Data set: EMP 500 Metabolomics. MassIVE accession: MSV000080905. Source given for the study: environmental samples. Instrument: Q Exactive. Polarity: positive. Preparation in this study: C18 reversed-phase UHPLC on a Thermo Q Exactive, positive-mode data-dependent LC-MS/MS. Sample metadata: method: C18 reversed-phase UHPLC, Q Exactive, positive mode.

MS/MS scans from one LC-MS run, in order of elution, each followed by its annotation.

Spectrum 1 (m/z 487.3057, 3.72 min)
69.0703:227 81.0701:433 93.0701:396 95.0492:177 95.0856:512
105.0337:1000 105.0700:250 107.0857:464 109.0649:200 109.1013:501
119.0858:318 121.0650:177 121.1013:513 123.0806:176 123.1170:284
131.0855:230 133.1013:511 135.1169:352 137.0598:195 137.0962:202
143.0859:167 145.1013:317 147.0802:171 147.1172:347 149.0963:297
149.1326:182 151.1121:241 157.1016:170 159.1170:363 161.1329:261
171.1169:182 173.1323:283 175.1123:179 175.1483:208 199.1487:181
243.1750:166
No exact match. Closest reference: Alisol C monoacetate, CC(=O)OC(CC(C)C1=C2CC(O)C3C4(C)CCC(=O)C(C)(C)C4CCC3(C)C2(C)CC1=O)C1OC1(C)C ([M+H]+ 529.3524), shifted by -42.0470 (-C3H6). Ion C29H43O6+, neutral C29H42O6. The formula is firmer than the structure.

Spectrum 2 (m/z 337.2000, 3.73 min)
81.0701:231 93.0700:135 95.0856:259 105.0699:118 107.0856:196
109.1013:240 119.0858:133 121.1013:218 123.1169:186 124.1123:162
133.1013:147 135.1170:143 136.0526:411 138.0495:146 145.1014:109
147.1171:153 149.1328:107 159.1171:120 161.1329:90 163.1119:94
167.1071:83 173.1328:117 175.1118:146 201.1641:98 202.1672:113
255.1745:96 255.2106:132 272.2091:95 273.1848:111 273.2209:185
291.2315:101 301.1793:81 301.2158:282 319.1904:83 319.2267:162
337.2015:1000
Ion formula C19H29O5+; adduct and structure open. Another ion of the same compound would help confirm this. Estimated probability 0.93.

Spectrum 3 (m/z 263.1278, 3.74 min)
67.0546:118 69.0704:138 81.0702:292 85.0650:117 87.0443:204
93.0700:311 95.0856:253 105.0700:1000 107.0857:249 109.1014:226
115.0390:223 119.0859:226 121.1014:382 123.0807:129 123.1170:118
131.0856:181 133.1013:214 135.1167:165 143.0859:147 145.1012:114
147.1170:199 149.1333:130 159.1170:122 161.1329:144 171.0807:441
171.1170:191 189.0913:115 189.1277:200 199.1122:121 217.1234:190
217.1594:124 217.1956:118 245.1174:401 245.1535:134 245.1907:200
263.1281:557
Ion formula C15H19O4+; adduct and structure open. Estimated probability 0.99.

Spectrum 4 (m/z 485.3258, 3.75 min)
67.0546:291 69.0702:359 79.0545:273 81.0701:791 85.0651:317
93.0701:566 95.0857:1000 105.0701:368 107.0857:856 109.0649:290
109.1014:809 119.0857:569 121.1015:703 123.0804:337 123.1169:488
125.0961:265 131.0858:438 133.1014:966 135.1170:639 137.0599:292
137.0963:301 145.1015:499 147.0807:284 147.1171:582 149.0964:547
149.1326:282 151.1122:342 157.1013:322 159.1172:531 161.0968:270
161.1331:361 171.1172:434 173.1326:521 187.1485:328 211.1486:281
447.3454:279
Ion formula C30H45O5+; adduct and structure open. Estimated probability 1.00.

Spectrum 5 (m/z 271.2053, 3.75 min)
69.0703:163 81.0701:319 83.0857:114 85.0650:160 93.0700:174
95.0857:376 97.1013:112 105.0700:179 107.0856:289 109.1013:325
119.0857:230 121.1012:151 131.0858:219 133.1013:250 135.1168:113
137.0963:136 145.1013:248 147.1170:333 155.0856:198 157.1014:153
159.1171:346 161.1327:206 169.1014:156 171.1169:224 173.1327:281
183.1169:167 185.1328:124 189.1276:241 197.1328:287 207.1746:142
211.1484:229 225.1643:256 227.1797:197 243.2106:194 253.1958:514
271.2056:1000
Ion formula C19H27O+; adduct and structure open. Class: Steroids and steroid derivatives. Estimated probability 1.00.

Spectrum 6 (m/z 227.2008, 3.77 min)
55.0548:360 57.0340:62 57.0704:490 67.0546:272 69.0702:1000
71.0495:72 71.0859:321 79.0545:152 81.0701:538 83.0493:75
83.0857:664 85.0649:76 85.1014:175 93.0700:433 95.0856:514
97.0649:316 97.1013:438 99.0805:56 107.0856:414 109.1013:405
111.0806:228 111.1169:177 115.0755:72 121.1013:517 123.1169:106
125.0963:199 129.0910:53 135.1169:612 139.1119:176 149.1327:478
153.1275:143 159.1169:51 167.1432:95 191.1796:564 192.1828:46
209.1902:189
Ion formula C14H27O2+; adduct and structure open. Estimated probability 1.00.

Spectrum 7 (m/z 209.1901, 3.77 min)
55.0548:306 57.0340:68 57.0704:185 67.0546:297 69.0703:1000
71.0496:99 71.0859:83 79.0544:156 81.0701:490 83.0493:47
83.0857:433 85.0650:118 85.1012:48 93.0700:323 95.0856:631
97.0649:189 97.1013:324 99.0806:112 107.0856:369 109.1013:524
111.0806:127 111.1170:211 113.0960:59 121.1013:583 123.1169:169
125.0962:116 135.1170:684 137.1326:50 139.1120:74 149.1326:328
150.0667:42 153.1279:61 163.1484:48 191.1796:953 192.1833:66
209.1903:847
Ion formula C14H25O+; adduct and structure open. Class: Fatty Acyls. Estimated probability 1.00. Co-elutes with 6, which gives this ion as a fragment: possibly formed in the source.

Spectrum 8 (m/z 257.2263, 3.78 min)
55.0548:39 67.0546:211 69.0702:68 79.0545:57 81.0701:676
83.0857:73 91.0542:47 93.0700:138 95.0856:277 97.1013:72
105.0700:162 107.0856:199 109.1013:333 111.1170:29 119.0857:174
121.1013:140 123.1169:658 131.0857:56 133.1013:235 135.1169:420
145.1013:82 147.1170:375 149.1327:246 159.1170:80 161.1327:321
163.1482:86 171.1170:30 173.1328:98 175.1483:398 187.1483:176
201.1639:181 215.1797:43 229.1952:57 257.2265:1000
Ion formula C19H29+; adduct and structure open. Estimated probability 0.97.

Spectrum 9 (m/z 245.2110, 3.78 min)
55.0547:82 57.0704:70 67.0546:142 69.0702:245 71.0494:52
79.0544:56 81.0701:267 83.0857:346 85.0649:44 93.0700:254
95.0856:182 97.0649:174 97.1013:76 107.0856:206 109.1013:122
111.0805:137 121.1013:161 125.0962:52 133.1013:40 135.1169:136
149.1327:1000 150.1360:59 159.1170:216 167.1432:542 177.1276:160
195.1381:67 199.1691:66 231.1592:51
Ion C14H29O3+, likely [M+H]+ of C14H28O3; structure open. Estimated probability 0.99.

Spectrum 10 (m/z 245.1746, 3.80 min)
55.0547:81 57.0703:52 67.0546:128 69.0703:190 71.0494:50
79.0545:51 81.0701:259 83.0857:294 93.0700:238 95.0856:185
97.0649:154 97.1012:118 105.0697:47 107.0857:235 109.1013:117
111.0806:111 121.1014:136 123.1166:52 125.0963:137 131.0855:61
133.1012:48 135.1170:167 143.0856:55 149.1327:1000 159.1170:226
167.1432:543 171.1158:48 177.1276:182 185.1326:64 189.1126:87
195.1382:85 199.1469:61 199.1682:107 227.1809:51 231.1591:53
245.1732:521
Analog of Dodecanedioic acid (O=C(O)CCCCCCCCCCC(=O)O); mass difference +14.0157, +CH2. Likely C13H24O4, observed as [M+H]+. Most simply one more CH2 (methylated form or homolog), position undetermined. The link is tentative.

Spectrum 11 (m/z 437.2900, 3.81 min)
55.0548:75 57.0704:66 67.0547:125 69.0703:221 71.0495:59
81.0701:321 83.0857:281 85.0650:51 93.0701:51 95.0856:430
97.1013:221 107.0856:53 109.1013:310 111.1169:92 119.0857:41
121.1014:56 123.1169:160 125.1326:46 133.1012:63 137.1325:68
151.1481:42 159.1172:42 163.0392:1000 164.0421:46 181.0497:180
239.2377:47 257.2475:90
Ion C25H41O6+, likely [M+H]+ of C25H40O6; structure open. Class: Fatty Acyls. Estimated probability 0.97.

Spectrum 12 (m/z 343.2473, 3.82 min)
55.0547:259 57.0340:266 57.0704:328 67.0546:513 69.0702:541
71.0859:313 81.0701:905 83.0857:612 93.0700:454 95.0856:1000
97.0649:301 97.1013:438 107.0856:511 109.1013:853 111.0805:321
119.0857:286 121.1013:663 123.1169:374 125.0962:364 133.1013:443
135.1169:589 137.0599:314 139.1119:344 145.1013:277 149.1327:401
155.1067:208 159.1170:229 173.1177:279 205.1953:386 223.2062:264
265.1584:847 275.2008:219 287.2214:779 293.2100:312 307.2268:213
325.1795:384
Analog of FA 18:2;O; mass difference +46.0055, +CH2O2. Likely C19H34O5, observed as [M+H]+. The scaffold is a hypothesis.

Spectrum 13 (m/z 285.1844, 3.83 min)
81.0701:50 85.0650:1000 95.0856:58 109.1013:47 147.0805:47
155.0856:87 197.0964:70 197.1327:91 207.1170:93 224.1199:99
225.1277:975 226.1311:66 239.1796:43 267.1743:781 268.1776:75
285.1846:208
Ion formula C19H25O2+; adduct and structure open. Estimated probability 1.00.

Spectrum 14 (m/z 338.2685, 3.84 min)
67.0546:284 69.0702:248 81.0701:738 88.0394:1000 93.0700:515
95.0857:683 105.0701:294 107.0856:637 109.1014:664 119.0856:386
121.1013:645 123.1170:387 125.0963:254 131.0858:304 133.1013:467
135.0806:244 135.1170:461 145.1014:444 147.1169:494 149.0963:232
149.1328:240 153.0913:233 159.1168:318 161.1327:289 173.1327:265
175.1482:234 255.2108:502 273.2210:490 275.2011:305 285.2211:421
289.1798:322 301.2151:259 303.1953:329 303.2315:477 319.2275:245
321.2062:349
Ion formula C20H36NO3+; adduct and structure open. Estimated probability 1.00.

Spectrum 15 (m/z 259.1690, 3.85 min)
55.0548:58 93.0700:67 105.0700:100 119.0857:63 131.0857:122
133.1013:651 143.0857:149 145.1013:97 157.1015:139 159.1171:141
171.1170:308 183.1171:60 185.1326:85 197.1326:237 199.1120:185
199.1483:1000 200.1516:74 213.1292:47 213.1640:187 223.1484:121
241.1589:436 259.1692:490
Ion formula C17H23O2+; adduct and structure open. Estimated probability 1.00.

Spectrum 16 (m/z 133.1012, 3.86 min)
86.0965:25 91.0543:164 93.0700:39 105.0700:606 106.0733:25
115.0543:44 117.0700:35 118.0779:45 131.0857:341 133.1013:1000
Ion formula C10H13+; adduct and structure open. Estimated probability 1.00. Co-elutes with 12, which gives this ion as a fragment: possibly formed in the source.

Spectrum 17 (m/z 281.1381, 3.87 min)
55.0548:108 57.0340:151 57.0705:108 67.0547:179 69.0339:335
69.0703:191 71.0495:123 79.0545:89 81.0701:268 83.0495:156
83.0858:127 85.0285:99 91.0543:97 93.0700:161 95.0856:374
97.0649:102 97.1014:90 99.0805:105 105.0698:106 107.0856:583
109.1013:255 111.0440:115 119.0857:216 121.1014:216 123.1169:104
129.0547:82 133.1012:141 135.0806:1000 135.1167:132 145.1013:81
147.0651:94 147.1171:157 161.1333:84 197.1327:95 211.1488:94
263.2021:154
Ion formula C15H21O5+; adduct and structure open. Estimated probability 0.99.

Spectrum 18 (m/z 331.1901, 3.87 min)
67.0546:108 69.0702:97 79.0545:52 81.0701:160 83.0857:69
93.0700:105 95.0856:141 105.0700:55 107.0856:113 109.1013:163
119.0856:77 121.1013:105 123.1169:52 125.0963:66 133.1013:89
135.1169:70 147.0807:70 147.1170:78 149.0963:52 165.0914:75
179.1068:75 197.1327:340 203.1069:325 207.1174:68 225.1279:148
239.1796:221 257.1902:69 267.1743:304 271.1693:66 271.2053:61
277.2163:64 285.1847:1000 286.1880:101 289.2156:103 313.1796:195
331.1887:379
Ion C20H27O4+, likely [M+H]+ of C20H26O4; structure open. Estimated probability 0.84.
